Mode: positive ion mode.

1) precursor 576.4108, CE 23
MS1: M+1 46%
S above 20% of base peak | 559.3838 [C30H55O9+], 193.0496 [C10H9O4+], 149.0233 [C8H5O3+]
M 5-20% | 576.4094 [C30H58NO9+ (precursor)], 533.1087, 447.2603, 385.0913, 277.2159 [C18H29O2+], 203.0810, 202.0779 [C16H10+•], 177.1118 [C8H17O4+], 133.0859 [C6H13O3+], 89.0596 [C4H9O2+]
W below 5% | 354.8643, 348.1235, 261.8454, 210.0374, 204.8781
-> C30H58NO9+; most likely C30H54O9 as [M+NH4]+. No structure assigned. RT 3.6 min.
Structure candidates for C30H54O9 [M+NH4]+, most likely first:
- Anapoe-X-114, CC(C)(C)CC(C)(C)c1ccc(OCCOCCOCCOCCOCCOCCOCCOCCO)cc1 (0.48)
- CCCCCCCCc1ccc(OCCOCCOCCOCCOCCOCCOCCOCCO)cc1 (0.04)
- not listed (0.48)

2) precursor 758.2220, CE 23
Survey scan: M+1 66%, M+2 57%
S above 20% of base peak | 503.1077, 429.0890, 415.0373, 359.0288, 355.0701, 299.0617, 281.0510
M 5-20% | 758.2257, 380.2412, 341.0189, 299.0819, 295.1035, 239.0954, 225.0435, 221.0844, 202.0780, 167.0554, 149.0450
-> Unknown. RT 3.6 min.

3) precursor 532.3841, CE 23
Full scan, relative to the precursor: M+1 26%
S above 20% of base peak | 532.3870 [C28H54NO8+ (precursor)], 515.3574 [C28H51O8+], 403.2335 [C20H35O8+], 208.0088 [C5H6NO8+], 202.0777 [C16H10+•], 177.1121, 133.0858
M 5-20% | 418.0313, 406.0499, 331.8727, 320.6979, 213.0236, 90.0070, 78.9745
-> Ion formula C28H54NO8+; adduct and structure open. RT 3.6 min.

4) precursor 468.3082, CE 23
S above 20% of base peak | 468.3067 [C22H47NO7P+ (precursor)], 202.0777, 184.0733 [C5H15NO4P+], 104.1071 [C5H14NO+]
M 5-20% | 450.2975 [C22H45NO6P+], 401.1214, 327.3718, 95.8700, 95.0532
-> Fragments are those of a lysophosphatidylcholine. Mass fits LPC 14:0, C22H46NO7P, as [M+H]+. RT 3.7 min.

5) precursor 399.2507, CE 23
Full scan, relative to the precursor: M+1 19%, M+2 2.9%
S above 20% of base peak | 399.2495 [C18H40O7P+ (precursor)], 299.1616 [C12H28O6P+ (*OP(=O)(OCCOCCCC)OCCOCCCC)], 199.0730 [C6H16O5P+], 101.0958 [C6H13O+ (*CCOCCCC)]
M 5-20% | 386.0517, 202.0775, 145.8299, 93.0658, 83.0855 [C6H11+], 59.0491 [C3H7O+], 57.0699 [C4H9+ (*CCCC)]
W below 5% | 297.1411, 142.0822, 70.0047
-> Neutral formula C18H39O7P ([M+H]+); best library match Tri(butoxyethyl)phosphate, SMILES CCCCOCCOP(=O)(OCCOCCCC)OCCOCCCC. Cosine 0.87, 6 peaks. RT 3.7 min.

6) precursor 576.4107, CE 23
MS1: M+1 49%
S above 20% of base peak | 559.3848 [C30H55O9+], 193.0494 [C10H9O4+], 149.0232 [C8H5O3+]
M 5-20% | 576.4111 [C30H58NO9+ (precursor)], 533.1072, 447.2574 [C22H39O9+], 353.2715, 277.2163 [C18H29O2+], 202.0775 [C16H10+•], 133.0860 [C6H13O3+], 89.0596 [C4H9O2+]
W below 5% | 554.2089, 477.0208, 177.1121 [C8H17O4+], 146.1246
-> C30H58NO9+; most likely C30H54O9 as [M+NH4]+. No structure assigned. RT 3.8 min.
Structure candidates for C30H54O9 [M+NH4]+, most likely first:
- Anapoe-X-114, CC(C)(C)CC(C)(C)c1ccc(OCCOCCOCCOCCOCCOCCOCCOCCO)cc1 (0.48)
- CCCCCCCCc1ccc(OCCOCCOCCOCCOCCOCCOCCOCCO)cc1 (0.04)
- not listed (0.48)

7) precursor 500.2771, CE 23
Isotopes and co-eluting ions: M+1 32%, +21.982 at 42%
S above 20% of base peak | 371.1615 [C18H28O6P+], 359.2582 [C23H35O3+], 202.0781, 111.8539
M 5-20% | 99.0797 [C6H11O+]
-> Fragments are those of a lysophosphatidylethanolamine. Mass fits LPE 20:5, C25H42NO7P, as [M+H]+. RT 3.8 min.

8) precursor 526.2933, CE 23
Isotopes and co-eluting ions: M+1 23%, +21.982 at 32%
S above 20% of base peak | 385.2735 [C25H37O3+], 202.0776
M 5-20% | 423.0050, 236.1783, 233.9034, 88.0007
-> Fragments are those of a lysophosphatidylethanolamine. Mass fits LPE 22:6, C27H44NO7P, as [M+H]+. RT 3.9 min.

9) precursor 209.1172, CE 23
S above 20% of base peak | 209.1171 [C12H17O3+ (precursor)], 135.0804 [C9H11O+]
M 5-20% | 202.0778
W below 5% | 191.1801, 85.9771, 80.0935, 68.9862
-> Ion formula C12H17O3+; adduct and structure open. RT 4.0 min.

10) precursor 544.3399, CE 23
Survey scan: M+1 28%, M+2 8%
S above 20% of base peak | 184.0733 [C5H15NO4P+]
M 5-20% | 544.3401 [C28H51NO7P+ (precursor)], 202.0778
W below 5% | 526.3293, 278.1906, 123.9570, 72.0351
-> Ion formula C28H51NO7P+; adduct and structure open. RT 4.0 min.

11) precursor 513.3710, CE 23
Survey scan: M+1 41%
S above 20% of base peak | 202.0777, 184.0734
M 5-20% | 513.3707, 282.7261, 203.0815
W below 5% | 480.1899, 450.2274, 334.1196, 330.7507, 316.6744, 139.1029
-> No annotation. RT 4.0 min.

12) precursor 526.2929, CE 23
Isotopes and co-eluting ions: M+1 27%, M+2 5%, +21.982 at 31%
S above 20% of base peak | 385.2737 [C25H37O3+]
M 5-20% | 202.0778
W below 5% | 506.5463, 483.2388, 438.1698, 133.0859, 89.0600
-> Level 3: LPE 22:6 | C27H44NO7P | [M+H]+. Double-bond position and branching are not determined. RT 4.1 min.

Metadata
Source: Homo sapiens
Instrument: Thermo Orbitrap Exploris 240
Preparation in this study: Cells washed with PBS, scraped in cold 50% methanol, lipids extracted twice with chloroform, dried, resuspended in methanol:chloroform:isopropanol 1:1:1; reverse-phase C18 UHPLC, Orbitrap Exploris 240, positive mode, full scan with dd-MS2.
Treatment: HCMV infection (TB40/E-GFP)
Strain: HFF-hTERT fibroblasts
Time: 24 hours post infection
Material: cultured fibroblast cells
Dataset: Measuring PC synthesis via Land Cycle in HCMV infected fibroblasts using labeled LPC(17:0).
